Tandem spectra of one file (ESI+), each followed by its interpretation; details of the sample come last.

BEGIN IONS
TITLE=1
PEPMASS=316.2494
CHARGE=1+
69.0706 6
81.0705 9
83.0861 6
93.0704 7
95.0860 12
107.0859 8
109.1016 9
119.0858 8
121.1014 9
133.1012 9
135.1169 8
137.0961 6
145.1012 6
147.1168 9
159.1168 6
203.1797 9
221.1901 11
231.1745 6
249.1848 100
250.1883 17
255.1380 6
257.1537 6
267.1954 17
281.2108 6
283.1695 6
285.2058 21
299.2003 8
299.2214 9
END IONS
Ion formula C17H34NO4+; adduct and structure open. Retention 618 s.
Annotated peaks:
m/z 69.0706 C5H9+
m/z 81.0705 C6H9+
m/z 83.0861 C6H11+
m/z 93.0704 C7H9+
m/z 95.0860 C7H11+
m/z 107.0859 C8H11+
m/z 109.1016 C8H13+
m/z 119.0858 C9H11+
m/z 133.1012 C10H13+
m/z 135.1169 C10H15+
m/z 137.0961 C9H13O+
m/z 145.1012 C11H13+
m/z 147.1168 C11H15+
m/z 159.1168 C12H15+
m/z 203.1797 C15H23+
m/z 221.1901 C15H25O+
m/z 231.1745 C16H23O+
m/z 249.1848 C16H25O2+
m/z 267.1954 C16H27O3+
m/z 281.2108 C17H29O3+
m/z 285.2058 C16H29O4+
m/z 299.2214 C17H31O4+

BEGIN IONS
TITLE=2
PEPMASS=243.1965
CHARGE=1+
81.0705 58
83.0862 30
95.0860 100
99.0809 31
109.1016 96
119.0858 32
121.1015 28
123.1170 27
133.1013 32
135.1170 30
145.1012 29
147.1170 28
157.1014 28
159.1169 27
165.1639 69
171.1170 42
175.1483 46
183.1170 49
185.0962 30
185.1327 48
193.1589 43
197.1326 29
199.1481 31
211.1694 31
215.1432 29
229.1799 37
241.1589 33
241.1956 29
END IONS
Likely formula C14H26O3 ([M+H]+, ion C14H27O3+). Retention 618 s.
Annotated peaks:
m/z 81.0705 C6H9+
m/z 83.0862 C6H11+
m/z 95.0860 C7H11+
m/z 99.0809 C6H11O+
m/z 109.1016 C8H13+
m/z 119.0858 C9H11+
m/z 123.1170 C9H15+
m/z 133.1013 C10H13+
m/z 145.1012 C11H13+
m/z 147.1170 C11H15+
m/z 159.1169 C12H15+
m/z 165.1639 C12H21+
m/z 175.1483 C13H19+
m/z 193.1589 C13H21O+
m/z 211.1694 C13H23O2+
m/z 229.1799 C13H25O3+
Candidates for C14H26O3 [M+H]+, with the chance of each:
0.09 methyl 8-oxotridecanoate, CCCCCC(=O)CCCCCCC(=O)OC
0.04 methyl 12-oxotridecanoate, COC(=O)CCCCCCCCCCC(C)=O
0.04 methyl 9-oxotridecanoate, CCCCC(=O)CCCCCCCC(=O)OC
0.83 not listed

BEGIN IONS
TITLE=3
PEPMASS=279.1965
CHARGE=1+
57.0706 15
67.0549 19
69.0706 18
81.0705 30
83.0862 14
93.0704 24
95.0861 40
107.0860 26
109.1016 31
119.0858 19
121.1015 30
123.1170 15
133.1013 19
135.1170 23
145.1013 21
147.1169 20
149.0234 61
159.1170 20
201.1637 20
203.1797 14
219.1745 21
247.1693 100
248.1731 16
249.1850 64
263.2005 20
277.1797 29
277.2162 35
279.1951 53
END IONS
Ion formula C17H27O3+; adduct and structure open. Retention 621 s.
Annotated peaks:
m/z 57.0706 C4H9+
m/z 67.0549 C5H7+
m/z 69.0706 C5H9+
m/z 81.0705 C6H9+
m/z 83.0862 C6H11+
m/z 93.0704 C7H9+
m/z 95.0861 C7H11+
m/z 107.0860 C8H11+
m/z 109.1016 C8H13+
m/z 119.0858 C9H11+
m/z 123.1170 C9H15+
m/z 133.1013 C10H13+
m/z 135.1170 C10H15+
m/z 145.1013 C11H13+
m/z 147.1169 C11H15+
m/z 159.1170 C12H15+
m/z 201.1637 C15H21+
m/z 203.1797 C15H23+
m/z 219.1745 C15H23O+
m/z 247.1693 C16H23O2+
m/z 249.1850 C16H25O2+
m/z 279.1951 C17H27O3+ precursor

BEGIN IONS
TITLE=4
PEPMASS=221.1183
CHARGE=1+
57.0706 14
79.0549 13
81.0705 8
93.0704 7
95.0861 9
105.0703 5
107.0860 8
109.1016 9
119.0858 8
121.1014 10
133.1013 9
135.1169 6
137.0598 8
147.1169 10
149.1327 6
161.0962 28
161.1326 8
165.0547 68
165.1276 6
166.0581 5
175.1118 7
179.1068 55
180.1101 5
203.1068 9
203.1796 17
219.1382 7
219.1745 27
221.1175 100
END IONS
Ion formula C13H17O3+; adduct and structure open. Retention 620 s.
Annotated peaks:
m/z 57.0706 C4H9+
m/z 79.0549 C6H7+
m/z 81.0705 C6H9+
m/z 93.0704 C7H9+
m/z 95.0861 C7H11+
m/z 105.0703 C8H9+
m/z 107.0860 C8H11+
m/z 109.1016 C8H13+
m/z 119.0858 C9H11+
m/z 133.1013 C10H13+
m/z 135.1169 C10H15+
m/z 137.0598 C8H9O2+
m/z 147.1169 C11H15+
m/z 149.1327 C11H17+
m/z 161.0962 C11H13O+
m/z 165.0547 C9H9O3+
m/z 165.1276 C11H17O+
m/z 175.1118 C12H15O+
m/z 179.1068 C11H15O2+
m/z 203.1068 C13H15O2+
m/z 221.1175 C13H17O3+ precursor

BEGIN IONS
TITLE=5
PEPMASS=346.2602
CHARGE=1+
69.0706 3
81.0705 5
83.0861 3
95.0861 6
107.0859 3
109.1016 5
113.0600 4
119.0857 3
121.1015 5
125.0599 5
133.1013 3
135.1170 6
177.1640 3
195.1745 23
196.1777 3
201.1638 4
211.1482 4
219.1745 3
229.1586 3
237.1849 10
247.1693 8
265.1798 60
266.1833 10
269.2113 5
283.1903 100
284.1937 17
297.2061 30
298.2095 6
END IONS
Likely formula C18H32O5 ([M+NH4]+, ion C18H36NO5+). Retention 621 s.
Annotated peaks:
m/z 81.0705 C6H9+
m/z 95.0861 C7H11+
m/z 109.1016 C8H13+
m/z 125.0599 C7H9O2+
m/z 135.1170 C10H15+
m/z 195.1745 C13H23O+
m/z 201.1638 C15H21+
m/z 237.1849 C15H25O2+
m/z 247.1693 C16H23O2+
m/z 265.1798 C16H25O3+
m/z 269.2113 C16H29O3+
m/z 283.1903 C16H27O4+
m/z 297.2061 C17H29O4+

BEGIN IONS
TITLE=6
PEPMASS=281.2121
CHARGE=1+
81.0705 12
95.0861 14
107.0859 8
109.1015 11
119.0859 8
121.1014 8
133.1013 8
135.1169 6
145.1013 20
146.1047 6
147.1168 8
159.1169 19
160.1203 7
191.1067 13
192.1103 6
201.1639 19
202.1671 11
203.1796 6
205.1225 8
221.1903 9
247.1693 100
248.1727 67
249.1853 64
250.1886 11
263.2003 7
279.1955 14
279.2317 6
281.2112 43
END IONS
Likely formula C17H28O3 ([M+H]+, ion C17H29O3+). Retention 618 s.
Annotated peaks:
m/z 81.0705 C6H9+
m/z 95.0861 C7H11+
m/z 107.0859 C8H11+
m/z 109.1015 C8H13+
m/z 119.0859 C9H11+
m/z 133.1013 C10H13+
m/z 135.1169 C10H15+
m/z 145.1013 C11H13+
m/z 147.1168 C11H15+
m/z 201.1639 C15H21+
m/z 203.1796 C15H23+
m/z 221.1903 C15H25O+
m/z 247.1693 C16H23O2+
m/z 249.1853 C16H25O2+
m/z 263.2003 C17H27O2+
m/z 281.2112 C17H29O3+ precursor

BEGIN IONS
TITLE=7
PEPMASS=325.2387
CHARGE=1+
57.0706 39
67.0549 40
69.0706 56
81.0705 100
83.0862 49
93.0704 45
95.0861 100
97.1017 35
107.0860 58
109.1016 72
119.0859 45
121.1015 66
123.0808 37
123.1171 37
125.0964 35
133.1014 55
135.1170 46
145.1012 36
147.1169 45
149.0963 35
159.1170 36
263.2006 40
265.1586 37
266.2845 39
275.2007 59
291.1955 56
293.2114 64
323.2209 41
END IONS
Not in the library, but it fragments like Sterebin A (CC(=O)C=CC1C(C)(O)C(O)C(O)C2C(C)(C)CCCC21C) offset by +14.0157 = +CH2. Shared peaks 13, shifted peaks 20. Likely C19H32O4, observed as [M+H]+. Treat the relationship as a lead only. Retention 619 s.
Annotated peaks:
m/z 57.0706 C4H9+
m/z 67.0549 C5H7+
m/z 69.0706 C5H9+
m/z 81.0705 C6H9+
m/z 83.0862 C6H11+
m/z 93.0704 C7H9+
m/z 95.0861 C7H11+
m/z 97.1017 C7H13+
m/z 107.0860 C8H11+
m/z 109.1016 C8H13+
m/z 119.0859 C9H11+
m/z 123.0808 C8H11O+
m/z 123.1171 C9H15+
m/z 125.0964 C8H13O+
m/z 133.1014 C10H13+
m/z 135.1170 C10H15+
m/z 145.1012 C11H13+
m/z 147.1169 C11H15+
m/z 149.0963 C10H13O+
m/z 159.1170 C12H15+

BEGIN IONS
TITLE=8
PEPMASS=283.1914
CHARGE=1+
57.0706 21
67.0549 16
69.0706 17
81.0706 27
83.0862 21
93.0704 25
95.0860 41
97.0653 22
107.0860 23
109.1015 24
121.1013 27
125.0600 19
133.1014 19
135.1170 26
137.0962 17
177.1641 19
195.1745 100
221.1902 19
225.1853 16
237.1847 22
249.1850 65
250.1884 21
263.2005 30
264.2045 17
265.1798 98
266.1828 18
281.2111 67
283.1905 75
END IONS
Ion formula C16H27O4+; adduct and structure open. Possibly formed in the source. Retention 623 s.
Annotated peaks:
m/z 57.0706 C4H9+
m/z 67.0549 C5H7+
m/z 69.0706 C5H9+
m/z 81.0706 C6H9+
m/z 83.0862 C6H11+
m/z 93.0704 C7H9+
m/z 95.0860 C7H11+
m/z 97.0653 C6H9O+
m/z 107.0860 C8H11+
m/z 109.1015 C8H13+
m/z 125.0600 C7H9O2+
m/z 133.1014 C10H13+
m/z 135.1170 C10H15+
m/z 137.0962 C9H13O+
m/z 177.1641 C13H21+
m/z 195.1745 C13H23O+
m/z 221.1902 C15H25O+
m/z 225.1853 C14H25O2+
m/z 237.1847 C15H25O2+
m/z 265.1798 C16H25O3+
m/z 283.1905 C16H27O4+ precursor

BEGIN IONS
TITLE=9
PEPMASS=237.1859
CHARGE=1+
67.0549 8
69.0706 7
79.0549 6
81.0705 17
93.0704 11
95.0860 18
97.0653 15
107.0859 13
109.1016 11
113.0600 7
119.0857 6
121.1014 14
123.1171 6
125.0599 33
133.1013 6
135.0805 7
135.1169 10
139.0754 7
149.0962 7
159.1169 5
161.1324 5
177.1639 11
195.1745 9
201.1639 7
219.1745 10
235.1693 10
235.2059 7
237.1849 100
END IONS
Ion formula C15H25O2+; adduct and structure open. Retention 622 s.
Annotated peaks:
m/z 67.0549 C5H7+
m/z 69.0706 C5H9+
m/z 79.0549 C6H7+
m/z 81.0705 C6H9+
m/z 93.0704 C7H9+
m/z 95.0860 C7H11+
m/z 97.0653 C6H9O+
m/z 107.0859 C8H11+
m/z 109.1016 C8H13+
m/z 113.0600 C6H9O2+
m/z 119.0857 C9H11+
m/z 123.1171 C9H15+
m/z 125.0599 C7H9O2+
m/z 133.1013 C10H13+
m/z 135.0805 C9H11O+
m/z 135.1169 C10H15+
m/z 139.0754 C8H11O2+
m/z 149.0962 C10H13O+
m/z 159.1169 C12H15+
m/z 161.1324 C12H17+
m/z 177.1639 C13H21+
m/z 195.1745 C13H23O+
m/z 201.1639 C15H21+
m/z 219.1745 C15H23O+
m/z 237.1849 C15H25O2+ precursor

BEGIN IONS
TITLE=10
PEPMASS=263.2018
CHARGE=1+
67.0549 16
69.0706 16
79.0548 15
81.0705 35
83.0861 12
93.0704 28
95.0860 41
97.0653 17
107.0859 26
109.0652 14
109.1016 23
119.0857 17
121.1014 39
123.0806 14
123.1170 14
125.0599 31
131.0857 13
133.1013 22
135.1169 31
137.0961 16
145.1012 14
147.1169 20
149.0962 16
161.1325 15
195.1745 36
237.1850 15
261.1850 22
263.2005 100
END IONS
Ion formula C17H27O2+; adduct and structure open. Possibly an in-source product of scan 7. Retention 623 s.
Annotated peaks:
m/z 67.0549 C5H7+
m/z 69.0706 C5H9+
m/z 79.0548 C6H7+
m/z 81.0705 C6H9+
m/z 83.0861 C6H11+
m/z 93.0704 C7H9+
m/z 95.0860 C7H11+
m/z 97.0653 C6H9O+
m/z 107.0859 C8H11+
m/z 109.0652 C7H9O+
m/z 109.1016 C8H13+
m/z 119.0857 C9H11+
m/z 123.0806 C8H11O+
m/z 123.1170 C9H15+
m/z 125.0599 C7H9O2+
m/z 131.0857 C10H11+
m/z 133.1013 C10H13+
m/z 135.1169 C10H15+
m/z 137.0961 C9H13O+
m/z 145.1012 C11H13+
m/z 147.1169 C11H15+
m/z 149.0962 C10H13O+
m/z 161.1325 C12H17+
m/z 195.1745 C13H23O+
m/z 237.1850 C15H25O2+
m/z 263.2005 C17H27O2+ precursor

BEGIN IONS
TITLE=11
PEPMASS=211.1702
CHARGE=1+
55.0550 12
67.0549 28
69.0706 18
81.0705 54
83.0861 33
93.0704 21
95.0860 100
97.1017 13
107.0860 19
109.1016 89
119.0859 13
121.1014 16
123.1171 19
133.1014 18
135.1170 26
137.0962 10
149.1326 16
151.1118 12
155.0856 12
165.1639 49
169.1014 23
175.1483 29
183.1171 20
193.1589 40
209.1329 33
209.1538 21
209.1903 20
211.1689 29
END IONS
Ion formula C13H23O2+; adduct and structure open. Retention 621 s.
Annotated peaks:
m/z 55.0550 C4H7+
m/z 67.0549 C5H7+
m/z 69.0706 C5H9+
m/z 81.0705 C6H9+
m/z 83.0861 C6H11+
m/z 93.0704 C7H9+
m/z 95.0860 C7H11+
m/z 97.1017 C7H13+
m/z 107.0860 C8H11+
m/z 109.1016 C8H13+
m/z 123.1171 C9H15+
m/z 133.1014 C10H13+
m/z 135.1170 C10H15+
m/z 137.0962 C9H13O+
m/z 149.1326 C11H17+
m/z 151.1118 C10H15O+
m/z 165.1639 C12H21+
m/z 175.1483 C13H19+
m/z 193.1589 C13H21O+
m/z 211.1689 C13H23O2+ precursor

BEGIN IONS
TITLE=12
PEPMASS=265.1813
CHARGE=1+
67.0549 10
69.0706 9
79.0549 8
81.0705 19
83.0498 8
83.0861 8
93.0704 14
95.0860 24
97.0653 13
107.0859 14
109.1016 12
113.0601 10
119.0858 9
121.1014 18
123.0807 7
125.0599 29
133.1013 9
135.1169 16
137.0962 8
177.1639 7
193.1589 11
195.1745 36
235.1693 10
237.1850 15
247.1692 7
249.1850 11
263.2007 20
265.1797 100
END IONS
Ion formula C16H25O3+; adduct and structure open. Retention 621 s.
Annotated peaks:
m/z 67.0549 C5H7+
m/z 69.0706 C5H9+
m/z 79.0549 C6H7+
m/z 81.0705 C6H9+
m/z 83.0498 C5H7O+
m/z 83.0861 C6H11+
m/z 93.0704 C7H9+
m/z 95.0860 C7H11+
m/z 97.0653 C6H9O+
m/z 107.0859 C8H11+
m/z 109.1016 C8H13+
m/z 113.0601 C6H9O2+
m/z 119.0858 C9H11+
m/z 123.0807 C8H11O+
m/z 125.0599 C7H9O2+
m/z 133.1013 C10H13+
m/z 135.1169 C10H15+
m/z 137.0962 C9H13O+
m/z 177.1639 C13H21+
m/z 193.1589 C13H21O+
m/z 195.1745 C13H23O+
m/z 235.1693 C15H23O2+
m/z 237.1850 C15H25O2+
m/z 247.1692 C16H23O2+
m/z 265.1797 C16H25O3+ precursor

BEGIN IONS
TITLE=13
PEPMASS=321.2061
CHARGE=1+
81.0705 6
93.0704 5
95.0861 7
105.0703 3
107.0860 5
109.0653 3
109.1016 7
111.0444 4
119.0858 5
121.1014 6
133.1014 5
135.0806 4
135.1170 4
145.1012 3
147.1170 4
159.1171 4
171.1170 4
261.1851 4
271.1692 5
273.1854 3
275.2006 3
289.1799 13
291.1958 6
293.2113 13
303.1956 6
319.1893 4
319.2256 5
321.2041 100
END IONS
Unknown. Retention 618 s.

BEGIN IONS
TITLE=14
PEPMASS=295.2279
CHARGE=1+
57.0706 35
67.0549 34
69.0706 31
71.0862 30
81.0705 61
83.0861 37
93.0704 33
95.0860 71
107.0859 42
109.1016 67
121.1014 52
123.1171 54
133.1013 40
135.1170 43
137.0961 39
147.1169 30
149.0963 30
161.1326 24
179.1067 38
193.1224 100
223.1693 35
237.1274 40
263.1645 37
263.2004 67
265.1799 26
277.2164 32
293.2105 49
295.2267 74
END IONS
Ion formula C18H31O3+; adduct and structure open. Retention 618 s.
Annotated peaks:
m/z 57.0706 C4H9+
m/z 67.0549 C5H7+
m/z 69.0706 C5H9+
m/z 71.0862 C5H11+
m/z 81.0705 C6H9+
m/z 83.0861 C6H11+
m/z 93.0704 C7H9+
m/z 95.0860 C7H11+
m/z 107.0859 C8H11+
m/z 109.1016 C8H13+
m/z 123.1171 C9H15+
m/z 133.1013 C10H13+
m/z 135.1170 C10H15+
m/z 137.0961 C9H13O+
m/z 147.1169 C11H15+
m/z 149.0963 C10H13O+
m/z 161.1326 C12H17+
m/z 179.1067 C11H15O2+
m/z 193.1224 C12H17O2+
m/z 223.1693 C14H23O2+
m/z 263.2004 C17H27O2+
m/z 265.1799 C16H25O3+
m/z 277.2164 C18H29O2+
m/z 295.2267 C18H31O3+ precursor

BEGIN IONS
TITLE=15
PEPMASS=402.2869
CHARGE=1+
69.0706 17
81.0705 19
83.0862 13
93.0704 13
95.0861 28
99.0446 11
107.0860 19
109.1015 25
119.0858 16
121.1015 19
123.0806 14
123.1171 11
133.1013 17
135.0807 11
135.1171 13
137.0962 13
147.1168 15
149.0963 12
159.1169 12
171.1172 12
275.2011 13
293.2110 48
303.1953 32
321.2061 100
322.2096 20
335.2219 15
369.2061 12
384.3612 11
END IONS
Likely formula C21H36O6 ([M+NH4]+, ion C21H40NO6+). Retention 619 s.
Annotated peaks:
m/z 69.0706 C5H9+
m/z 81.0705 C6H9+
m/z 83.0862 C6H11+
m/z 93.0704 C7H9+
m/z 95.0861 C7H11+
m/z 99.0446 C5H7O2+
m/z 107.0860 C8H11+
m/z 109.1015 C8H13+
m/z 119.0858 C9H11+
m/z 123.0806 C8H11O+
m/z 123.1171 C9H15+
m/z 133.1013 C10H13+
m/z 135.0807 C9H11O+
m/z 135.1171 C10H15+
m/z 137.0962 C9H13O+
m/z 147.1168 C11H15+
m/z 149.0963 C10H13O+
m/z 159.1169 C12H15+
m/z 171.1172 C13H15+
m/z 275.2011 C18H27O2+
m/z 293.2110 C18H29O3+
m/z 303.1953 C19H27O3+
m/z 321.2061 C19H29O4+
m/z 335.2219 C20H31O4+

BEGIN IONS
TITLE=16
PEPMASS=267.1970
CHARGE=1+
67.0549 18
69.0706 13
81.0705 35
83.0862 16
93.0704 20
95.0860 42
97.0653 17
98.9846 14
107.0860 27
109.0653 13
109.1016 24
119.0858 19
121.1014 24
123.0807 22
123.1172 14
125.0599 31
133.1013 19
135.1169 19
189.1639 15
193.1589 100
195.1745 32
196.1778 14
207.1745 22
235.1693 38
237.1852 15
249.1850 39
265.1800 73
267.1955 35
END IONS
Ion formula C16H27O3+; adduct and structure open. Retention 622 s.
Annotated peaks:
m/z 67.0549 C5H7+
m/z 69.0706 C5H9+
m/z 81.0705 C6H9+
m/z 83.0862 C6H11+
m/z 93.0704 C7H9+
m/z 95.0860 C7H11+
m/z 97.0653 C6H9O+
m/z 107.0860 C8H11+
m/z 109.0653 C7H9O+
m/z 109.1016 C8H13+
m/z 119.0858 C9H11+
m/z 123.0807 C8H11O+
m/z 123.1172 C9H15+
m/z 125.0599 C7H9O2+
m/z 133.1013 C10H13+
m/z 135.1169 C10H15+
m/z 189.1639 C14H21+
m/z 193.1589 C13H21O+
m/z 195.1745 C13H23O+
m/z 207.1745 C14H23O+
m/z 235.1693 C15H23O2+
m/z 237.1852 C15H25O2+
m/z 249.1850 C16H25O2+
m/z 267.1955 C16H27O3+ precursor

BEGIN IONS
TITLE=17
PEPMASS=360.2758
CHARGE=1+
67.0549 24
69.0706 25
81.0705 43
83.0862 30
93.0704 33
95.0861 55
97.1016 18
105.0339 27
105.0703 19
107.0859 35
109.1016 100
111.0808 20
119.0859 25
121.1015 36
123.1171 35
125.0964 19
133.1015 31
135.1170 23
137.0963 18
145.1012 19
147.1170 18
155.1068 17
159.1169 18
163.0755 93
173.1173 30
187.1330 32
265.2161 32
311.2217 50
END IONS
Likely formula C19H34O5 ([M+NH4]+, ion C19H38NO5+). Retention 622 s.
Annotated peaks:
m/z 67.0549 C5H7+
m/z 69.0706 C5H9+
m/z 81.0705 C6H9+
m/z 83.0862 C6H11+
m/z 93.0704 C7H9+
m/z 95.0861 C7H11+
m/z 97.1016 C7H13+
m/z 105.0339 C7H5O+
m/z 105.0703 C8H9+
m/z 107.0859 C8H11+
m/z 109.1016 C8H13+
m/z 111.0808 C7H11O+
m/z 119.0859 C9H11+
m/z 123.1171 C9H15+
m/z 125.0964 C8H13O+
m/z 133.1015 C10H13+
m/z 135.1170 C10H15+
m/z 137.0963 C9H13O+
m/z 145.1012 C11H13+
m/z 147.1170 C11H15+
m/z 155.1068 C9H15O2+
m/z 159.1169 C12H15+
m/z 163.0755 C10H11O2+
m/z 173.1173 C9H17O3+
m/z 187.1330 C10H19O3+
m/z 265.2161 C17H29O2+
m/z 311.2217 C18H31O4+

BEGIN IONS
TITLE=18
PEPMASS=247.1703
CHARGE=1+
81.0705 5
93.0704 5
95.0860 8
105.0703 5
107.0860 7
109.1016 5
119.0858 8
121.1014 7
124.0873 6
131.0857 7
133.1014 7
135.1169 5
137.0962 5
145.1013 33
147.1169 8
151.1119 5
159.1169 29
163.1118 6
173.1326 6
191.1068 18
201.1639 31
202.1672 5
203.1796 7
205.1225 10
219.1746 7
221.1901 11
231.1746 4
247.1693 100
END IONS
Ion formula C16H23O2+; adduct and structure open. Retention 618 s.
Annotated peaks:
m/z 81.0705 C6H9+
m/z 93.0704 C7H9+
m/z 95.0860 C7H11+
m/z 105.0703 C8H9+
m/z 107.0860 C8H11+
m/z 109.1016 C8H13+
m/z 119.0858 C9H11+
m/z 131.0857 C10H11+
m/z 133.1014 C10H13+
m/z 135.1169 C10H15+
m/z 137.0962 C9H13O+
m/z 145.1013 C11H13+
m/z 147.1169 C11H15+
m/z 151.1119 C10H15O+
m/z 159.1169 C12H15+
m/z 163.1118 C11H15O+
m/z 173.1326 C13H17+
m/z 191.1068 C12H15O2+
m/z 201.1639 C15H21+
m/z 203.1796 C15H23+
m/z 205.1225 C13H17O2+
m/z 219.1746 C15H23O+
m/z 247.1693 C16H23O2+ precursor

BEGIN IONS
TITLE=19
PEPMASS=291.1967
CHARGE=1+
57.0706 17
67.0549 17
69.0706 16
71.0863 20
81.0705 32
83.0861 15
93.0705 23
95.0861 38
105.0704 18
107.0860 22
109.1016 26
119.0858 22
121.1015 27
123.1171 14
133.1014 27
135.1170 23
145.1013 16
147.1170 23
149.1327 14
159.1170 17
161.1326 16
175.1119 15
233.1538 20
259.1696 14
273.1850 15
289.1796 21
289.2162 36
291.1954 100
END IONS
Ion formula C18H27O3+; adduct and structure open. Retention 620 s.
Annotated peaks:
m/z 57.0706 C4H9+
m/z 67.0549 C5H7+
m/z 69.0706 C5H9+
m/z 71.0863 C5H11+
m/z 81.0705 C6H9+
m/z 83.0861 C6H11+
m/z 93.0705 C7H9+
m/z 95.0861 C7H11+
m/z 105.0704 C8H9+
m/z 107.0860 C8H11+
m/z 109.1016 C8H13+
m/z 119.0858 C9H11+
m/z 123.1171 C9H15+
m/z 133.1014 C10H13+
m/z 135.1170 C10H15+
m/z 145.1013 C11H13+
m/z 147.1170 C11H15+
m/z 149.1327 C11H17+
m/z 159.1170 C12H15+
m/z 161.1326 C12H17+
m/z 175.1119 C12H15O+
m/z 233.1538 C15H21O2+
m/z 259.1696 C17H23O2+
m/z 273.1850 C18H25O2+
m/z 291.1954 C18H27O3+ precursor

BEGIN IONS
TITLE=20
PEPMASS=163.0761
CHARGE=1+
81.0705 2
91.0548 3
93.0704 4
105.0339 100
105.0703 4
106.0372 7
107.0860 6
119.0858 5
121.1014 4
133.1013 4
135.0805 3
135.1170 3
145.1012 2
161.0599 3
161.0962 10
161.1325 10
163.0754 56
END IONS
Ion formula C10H11O2+; adduct and structure open. Retention 623 s.
Annotated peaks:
m/z 93.0704 C7H9+
m/z 105.0339 C7H5O+
m/z 105.0703 C8H9+
m/z 107.0860 C8H11+
m/z 119.0858 C9H11+
m/z 163.0754 C10H11O2+ precursor
Candidates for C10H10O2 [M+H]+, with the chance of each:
0.29 Allyl benzoate, C=CCOC(=O)c1ccccc1
0.05 Benzoylacetone, CC(=O)CC(=O)c1ccccc1
0.66 not listed

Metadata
Listed for the study as a whole: Synechococcus, environmental samples
MS platform: Q Exactive HF-X
Preparation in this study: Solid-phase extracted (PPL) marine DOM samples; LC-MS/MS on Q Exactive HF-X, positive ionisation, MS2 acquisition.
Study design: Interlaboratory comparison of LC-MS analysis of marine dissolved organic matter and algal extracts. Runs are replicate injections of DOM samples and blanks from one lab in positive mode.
Method: positive mode, MS2, Q Exactive HF-X
Dataset: DOM Interlab-LCMS 2021 - lab 18
